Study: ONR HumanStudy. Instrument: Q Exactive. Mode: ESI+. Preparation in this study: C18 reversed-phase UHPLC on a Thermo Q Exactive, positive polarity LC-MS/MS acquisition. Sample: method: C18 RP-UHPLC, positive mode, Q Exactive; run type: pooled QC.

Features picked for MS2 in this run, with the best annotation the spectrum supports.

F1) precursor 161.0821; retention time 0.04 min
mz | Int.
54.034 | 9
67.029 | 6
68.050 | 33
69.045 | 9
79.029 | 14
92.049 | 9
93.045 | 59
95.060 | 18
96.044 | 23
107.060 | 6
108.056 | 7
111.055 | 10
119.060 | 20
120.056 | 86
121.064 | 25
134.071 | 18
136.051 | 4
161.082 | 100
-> Composition C8H9N4+; not identified further. Estimated probability 1.00.
Peaks:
- 54.034 C3H4N+
- 67.029 C3H3N2+ (loss of C5H6N2)
- 68.050 C4H6N+ (loss of C4H3N3)
- 69.045 C3H5N2+ (loss of C5H4N2)
- 79.029 C4H3N2+ (loss of C4H6N2)
- 92.049 C6H6N+ (loss of C2H3N3)
- 93.045 C5H5N2+ (loss of C3H4N2)
- 95.060 C5H7N2+ (loss of C3H2N2)
- 107.060 C6H7N2+ (loss of C2H2N2)
- 108.056 C5H6N3+ (loss of C3H3N)
- 119.060 C7H7N2+ (loss of CH2N2)
- 120.056 C6H6N3+ (loss of C2H3N)
- 121.064 C6H7N3+•
- 134.071 C7H8N3+ (loss of HCN)
- 161.082 C8H9N4+ (precursor)

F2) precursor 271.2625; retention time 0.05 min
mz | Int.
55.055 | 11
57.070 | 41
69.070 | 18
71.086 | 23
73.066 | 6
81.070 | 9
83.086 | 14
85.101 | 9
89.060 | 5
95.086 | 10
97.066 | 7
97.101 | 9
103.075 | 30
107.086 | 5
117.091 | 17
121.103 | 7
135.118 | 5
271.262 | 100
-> C17H35O2+; most likely C17H34O2 as [M+H]+. No structure assigned. Estimated probability 0.99.
Peaks:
- 55.055 C4H7+
- 57.070 C4H9+
- 69.070 C5H9+
- 71.086 C5H11+
- 73.066 C4H9O+
- 81.070 C6H9+
- 83.086 C6H11+
- 85.101 C6H13+
- 95.086 C7H11+
- 97.066 C6H9O+
- 97.101 C7H13+
- 103.075 C5H11O2+
- 107.086 C8H11+
- 117.091 C6H13O2+
- 271.262 C17H35O2+ (precursor)
Structure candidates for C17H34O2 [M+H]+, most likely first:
- 0.38 Methyl hexadecanoate, CCCCCCCCCCCCCCCC(=O)OC
- 0.62 something else

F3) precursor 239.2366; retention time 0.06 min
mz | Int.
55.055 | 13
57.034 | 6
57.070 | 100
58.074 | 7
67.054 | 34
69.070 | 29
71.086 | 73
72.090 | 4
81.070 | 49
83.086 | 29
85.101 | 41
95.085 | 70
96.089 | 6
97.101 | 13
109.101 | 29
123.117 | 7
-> Composition C16H31O+; not identified further. Estimated probability 1.00.
Peaks:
- 55.055 C4H7+
- 57.034 C3H5O+
- 57.070 C4H9+
- 67.054 C5H7+
- 69.070 C5H9+
- 71.086 C5H11+
- 81.070 C6H9+
- 83.086 C6H11+
- 85.101 C6H13+
- 95.085 C7H11+
- 97.101 C7H13+
- 109.101 C8H13+
- 123.117 C9H15+

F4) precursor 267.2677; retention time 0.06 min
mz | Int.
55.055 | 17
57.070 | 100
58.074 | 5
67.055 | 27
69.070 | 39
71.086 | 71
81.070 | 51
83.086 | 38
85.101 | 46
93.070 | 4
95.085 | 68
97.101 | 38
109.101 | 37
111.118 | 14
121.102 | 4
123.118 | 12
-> Composition C18H35O+; not identified further. Likely class: Fatty Acyls. Estimated probability 1.00.
Peaks:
- 55.055 C4H7+
- 57.070 C4H9+
- 67.055 C5H7+
- 69.070 C5H9+
- 71.086 C5H11+
- 81.070 C6H9+
- 83.086 C6H11+
- 85.101 C6H13+
- 93.070 C7H9+
- 95.085 C7H11+
- 97.101 C7H13+
- 109.101 C8H13+
- 121.102 C9H13+

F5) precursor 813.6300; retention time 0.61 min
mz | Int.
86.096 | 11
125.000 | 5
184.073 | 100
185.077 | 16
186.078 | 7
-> Unknown.

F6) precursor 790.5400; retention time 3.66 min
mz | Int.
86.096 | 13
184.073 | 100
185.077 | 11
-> Composition C45H77NO8P+; not identified further. Likely class: Glycerophospholipids. Estimated probability 1.00.
Peaks:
- 86.096 C5H12N+
- 184.073 C5H15NO4P+

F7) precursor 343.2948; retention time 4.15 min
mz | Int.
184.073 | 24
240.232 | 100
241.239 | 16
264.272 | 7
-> Composition C19H39N2O3+; not identified further. Likely class: Carboxylic acids and derivatives. Estimated probability 1.00.
Peaks:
- 240.232 C15H30NO+

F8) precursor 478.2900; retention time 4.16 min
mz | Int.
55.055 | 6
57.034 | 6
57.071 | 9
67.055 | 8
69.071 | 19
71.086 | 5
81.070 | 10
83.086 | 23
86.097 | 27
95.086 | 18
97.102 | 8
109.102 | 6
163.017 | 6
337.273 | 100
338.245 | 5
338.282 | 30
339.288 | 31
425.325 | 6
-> Level 3: LPE 18:2 | C23H44NO7P | [M+H]+.
Peaks:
- 55.055 C4H7+
- 57.034 C3H5O+
- 57.071 C4H9+
- 67.055 C5H7+
- 69.071 C5H9+
- 71.086 C5H11+
- 81.070 C6H9+
- 83.086 C6H11+
- 95.086 C7H11+
- 97.102 C7H13+
- 337.273 C21H37O3+
- 338.245 C16H37NO4P+
- 338.282 C17H41NO3P+
- 339.288 C21H39O3+

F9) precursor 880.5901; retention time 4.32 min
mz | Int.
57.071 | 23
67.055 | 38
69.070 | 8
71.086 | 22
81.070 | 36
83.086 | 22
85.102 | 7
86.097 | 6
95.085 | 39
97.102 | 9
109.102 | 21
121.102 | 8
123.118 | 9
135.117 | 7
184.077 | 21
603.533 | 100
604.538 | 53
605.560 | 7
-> Composition C45H87NO13P+; not identified further. Likely class: Glycerophospholipids. Estimated probability 0.98.
Peaks:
- 57.071 C4H9+
- 67.055 C5H7+
- 69.070 C5H9+
- 71.086 C5H11+
- 81.070 C6H9+
- 83.086 C6H11+
- 85.102 C6H13+
- 95.085 C7H11+
- 97.102 C7H13+
- 123.118 C9H15+
- 135.117 C10H15+
- 184.077 C12H10NO+
- 603.533 C39H71O4+
- 605.560 C36H78O4P+

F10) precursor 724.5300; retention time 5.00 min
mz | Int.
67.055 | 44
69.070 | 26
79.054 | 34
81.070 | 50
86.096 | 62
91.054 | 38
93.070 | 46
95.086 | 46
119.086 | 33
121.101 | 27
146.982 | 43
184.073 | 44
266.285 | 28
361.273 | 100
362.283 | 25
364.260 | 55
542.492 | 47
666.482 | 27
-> Composition C41H75NO7P+; not identified further. Likely class: Glycerophospholipids. Estimated probability 0.98.
Peaks:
- 67.055 C5H7+
- 69.070 C5H9+
- 79.054 C6H7+
- 81.070 C6H9+
- 86.096 C5H12N+
- 91.054 C7H7+
- 93.070 C7H9+
- 95.086 C7H11+
- 119.086 C9H11+
- 121.101 C9H13+
- 184.073 C5H15NO4P+
- 266.285 C18H36N+
- 361.273 C23H37O3+
- 364.260 C18H39NO4P+
- 542.492 C36H64NO2+
- 666.482 C38H69NO6P+ (loss of C3H6O)

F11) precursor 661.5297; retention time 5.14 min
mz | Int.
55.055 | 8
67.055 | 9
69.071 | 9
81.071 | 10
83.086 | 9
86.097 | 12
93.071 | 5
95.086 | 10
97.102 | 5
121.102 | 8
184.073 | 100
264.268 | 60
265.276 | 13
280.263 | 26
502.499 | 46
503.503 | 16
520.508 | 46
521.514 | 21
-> Formula only (level 4): ion C36H74N2O6P+; adduct uncertain.
Peaks:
- 55.055 C4H7+
- 67.055 C5H7+
- 69.071 C5H9+
- 81.071 C6H9+
- 83.086 C6H11+
- 86.097 C5H12N+
- 93.071 C7H9+
- 95.086 C7H11+
- 97.102 C7H13+
- 184.073 C5H15NO4P+
- 264.268 C18H34N+
- 280.263 C18H34NO+
- 502.499 C34H64NO+
- 520.508 C34H66NO2+

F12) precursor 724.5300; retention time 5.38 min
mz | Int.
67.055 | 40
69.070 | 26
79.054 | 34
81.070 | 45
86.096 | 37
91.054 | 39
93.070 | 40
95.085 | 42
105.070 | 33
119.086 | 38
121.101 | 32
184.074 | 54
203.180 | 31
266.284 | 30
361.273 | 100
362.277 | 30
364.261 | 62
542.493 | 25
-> Composition C41H75NO7P+; not identified further. Estimated probability 0.99.
Peaks:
- 67.055 C5H7+
- 69.070 C5H9+
- 79.054 C6H7+
- 81.070 C6H9+
- 86.096 C5H12N+
- 91.054 C7H7+
- 93.070 C7H9+
- 95.085 C7H11+
- 105.070 C8H9+
- 119.086 C9H11+
- 121.101 C9H13+
- 184.074 C5H15NO4P+
- 203.180 C15H23+
- 266.284 C18H36N+
- 361.273 C23H37O3+
- 542.493 C36H64NO2+

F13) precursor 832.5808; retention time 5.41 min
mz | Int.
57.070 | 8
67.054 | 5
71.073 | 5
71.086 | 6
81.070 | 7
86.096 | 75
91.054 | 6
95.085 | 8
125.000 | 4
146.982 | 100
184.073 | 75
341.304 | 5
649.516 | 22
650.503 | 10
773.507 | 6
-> Best ion formula, uncertain: C46H84NNaO8P+. Likely class: Glycerophospholipids. Estimated probability 0.57.
Peaks:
- 57.070 C4H9+
- 67.054 C5H7+
- 71.086 C5H11+
- 81.070 C6H9+
- 86.096 C5H12N+
- 91.054 C7H7+
- 95.085 C7H11+
- 146.982 C2H5NaO4P+
- 341.304 C21H41O3+
- 773.507 C43H75NaO8P+ (loss of C3H9N)

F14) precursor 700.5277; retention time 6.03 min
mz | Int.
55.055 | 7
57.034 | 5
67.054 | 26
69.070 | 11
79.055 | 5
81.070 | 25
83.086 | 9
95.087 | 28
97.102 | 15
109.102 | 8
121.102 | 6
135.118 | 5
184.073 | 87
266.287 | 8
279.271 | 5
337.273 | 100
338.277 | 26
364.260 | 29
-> Composition C39H75NO7P+; not identified further. Estimated probability 1.00.
Peaks:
- 55.055 C4H7+
- 57.034 C3H5O+
- 67.054 C5H7+
- 69.070 C5H9+
- 79.055 C6H7+
- 81.070 C6H9+
- 83.086 C6H11+
- 95.087 C7H11+
- 97.102 C7H13+
- 109.102 C8H13+
- 184.073 C5H15NO4P+
- 337.273 C21H37O3+
- 364.260 C18H39NO4P+

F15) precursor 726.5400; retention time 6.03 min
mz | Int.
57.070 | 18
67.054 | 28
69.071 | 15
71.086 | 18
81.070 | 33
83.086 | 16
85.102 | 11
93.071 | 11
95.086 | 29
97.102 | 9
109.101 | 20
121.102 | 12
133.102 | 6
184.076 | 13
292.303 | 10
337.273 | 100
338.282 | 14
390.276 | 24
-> Composition C41H77NO7P+; not identified further. Estimated probability 1.00.
Peaks:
- 57.070 C4H9+
- 67.054 C5H7+
- 69.071 C5H9+
- 71.086 C5H11+
- 81.070 C6H9+
- 83.086 C6H11+
- 85.102 C6H13+
- 93.071 C7H9+
- 95.086 C7H11+
- 97.102 C7H13+
- 109.101 C8H13+
- 133.102 C10H13+
- 184.076 C12H10NO+
- 337.273 C21H37O3+
- 390.276 C20H41NO4P+

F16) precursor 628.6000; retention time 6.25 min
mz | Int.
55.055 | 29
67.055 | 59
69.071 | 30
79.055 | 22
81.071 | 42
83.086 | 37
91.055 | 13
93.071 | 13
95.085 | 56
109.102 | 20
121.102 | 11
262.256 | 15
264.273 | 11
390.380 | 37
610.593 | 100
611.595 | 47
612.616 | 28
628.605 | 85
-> The ion is best explained as C42H78NO2+.
Peaks:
- 55.055 C4H7+
- 67.055 C5H7+
- 69.071 C5H9+
- 79.055 C6H7+
- 81.071 C6H9+
- 83.086 C6H11+
- 91.055 C7H7+
- 93.071 C7H9+
- 95.085 C7H11+
- 109.102 C8H13+
- 121.102 C9H13+
- 610.593 C42H76NO+ (loss of H2O)
- 628.605 C42H78NO2+ (precursor)

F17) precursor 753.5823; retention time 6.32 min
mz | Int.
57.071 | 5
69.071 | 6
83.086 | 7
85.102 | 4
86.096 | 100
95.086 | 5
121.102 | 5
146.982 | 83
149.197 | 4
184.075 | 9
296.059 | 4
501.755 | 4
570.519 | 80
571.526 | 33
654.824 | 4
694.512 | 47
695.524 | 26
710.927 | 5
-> Lipid SM 36:1;O2 (C41H83N2O6P, [M+Na]+); chains and positions are not fixed. Estimated probability 0.92.
Peaks:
- 57.071 C4H9+
- 69.071 C5H9+
- 83.086 C6H11+
- 86.096 C5H12N+
- 95.086 C7H11+
- 121.102 C9H13+
- 146.982 C2H5NaO4P+
- 184.075 C12H10NO+
- 694.512 C38H74NNaO6P+ (loss of C3H9N)

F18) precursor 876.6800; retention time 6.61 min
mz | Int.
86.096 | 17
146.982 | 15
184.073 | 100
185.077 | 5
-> Lipid PC O-44:6 (C52H94NO7P, [M+H]+); chains and positions are not fixed. Estimated probability 0.97.
Peaks:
- 86.096 C5H12N+
- 184.073 C5H15NO4P+

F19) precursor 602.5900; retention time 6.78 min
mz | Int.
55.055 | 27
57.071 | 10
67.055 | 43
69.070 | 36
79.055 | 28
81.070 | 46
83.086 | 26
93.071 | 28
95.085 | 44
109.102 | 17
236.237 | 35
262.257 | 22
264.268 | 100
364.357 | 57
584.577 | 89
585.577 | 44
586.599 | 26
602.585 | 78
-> ceramide; Cer 40:2;O2; C40H77NO3; [M+H-H2O]+.
Peaks:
- 55.055 C4H7+
- 57.071 C4H9+
- 67.055 C5H7+
- 69.070 C5H9+
- 79.055 C6H7+
- 81.070 C6H9+
- 83.086 C6H11+
- 93.071 C7H9+
- 95.085 C7H11+
- 109.102 C8H13+
- 236.237 C16H30N+
- 264.268 C18H34N+
- 364.357 C24H46NO+
- 584.577 C40H74NO+ (loss of H2O)
- 602.585 C40H76NO2+ (precursor)

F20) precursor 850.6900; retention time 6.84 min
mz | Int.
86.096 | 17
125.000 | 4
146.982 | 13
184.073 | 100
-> No confident match or formula.

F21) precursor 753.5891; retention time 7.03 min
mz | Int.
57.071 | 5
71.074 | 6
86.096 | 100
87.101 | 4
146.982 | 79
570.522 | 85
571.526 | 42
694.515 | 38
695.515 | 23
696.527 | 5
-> Lipid SM 36:1;O2 (C41H83N2O6P, [M+Na]+); chains and positions are not fixed. Estimated probability 0.90.
Peaks:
- 57.071 C4H9+
- 86.096 C5H12N+
- 146.982 C2H5NaO4P+
- 694.515 C38H74NNaO6P+ (loss of C3H9N)
- 696.527 C38H76NNaO6P+ (loss of C3H7N)

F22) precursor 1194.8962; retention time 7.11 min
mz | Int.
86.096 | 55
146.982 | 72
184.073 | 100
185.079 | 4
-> Unassigned.

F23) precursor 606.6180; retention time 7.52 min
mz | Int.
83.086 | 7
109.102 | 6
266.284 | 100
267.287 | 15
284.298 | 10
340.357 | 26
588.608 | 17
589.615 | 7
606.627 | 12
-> Composition C40H80NO2+; not identified further. Likely class: Sphingolipids. Estimated probability 1.00.
Peaks:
- 83.086 C6H11+
- 109.102 C8H13+
- 266.284 C18H36N+
- 340.357 C22H46NO+
- 588.608 C40H78NO+ (loss of H2O)
Structure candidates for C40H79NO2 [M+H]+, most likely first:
- 0.30 N-[(E,2S,3R)-3-hydroxyoctadec-4-en-2-yl]docosanamide, CCCCCCCCCCCCCC=CC(O)C(C)NC(=O)CCCCCCCCCCCCCCCCCCCCC
- 0.03 CCCCCCCCCCCCCC=CC(O)CCNC(=O)CCCCCCCCCCCCCCCCCCCCC (in silico)
- 0.03 CCCCCCCCCCCCCC=CCC(CO)NC(=O)CCCCCCCCCCCCCCCCCCCCC (in silico)
- 0.64 something else

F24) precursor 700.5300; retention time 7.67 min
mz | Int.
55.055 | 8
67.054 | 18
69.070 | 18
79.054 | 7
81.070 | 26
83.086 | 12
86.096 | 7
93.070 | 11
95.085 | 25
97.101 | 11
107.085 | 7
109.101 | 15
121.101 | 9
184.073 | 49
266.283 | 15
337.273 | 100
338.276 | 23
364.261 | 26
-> Composition C39H75NO7P+; not identified further. Estimated probability 1.00.
Peaks:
- 55.055 C4H7+
- 67.054 C5H7+
- 69.070 C5H9+
- 79.054 C6H7+
- 81.070 C6H9+
- 83.086 C6H11+
- 86.096 C5H12N+
- 93.070 C7H9+
- 95.085 C7H11+
- 97.101 C7H13+
- 107.085 C8H11+
- 109.101 C8H13+
- 121.101 C9H13+
- 184.073 C5H15NO4P+
- 266.283 C18H36N+
- 337.273 C21H37O3+
- 364.261 C18H39NO4P+
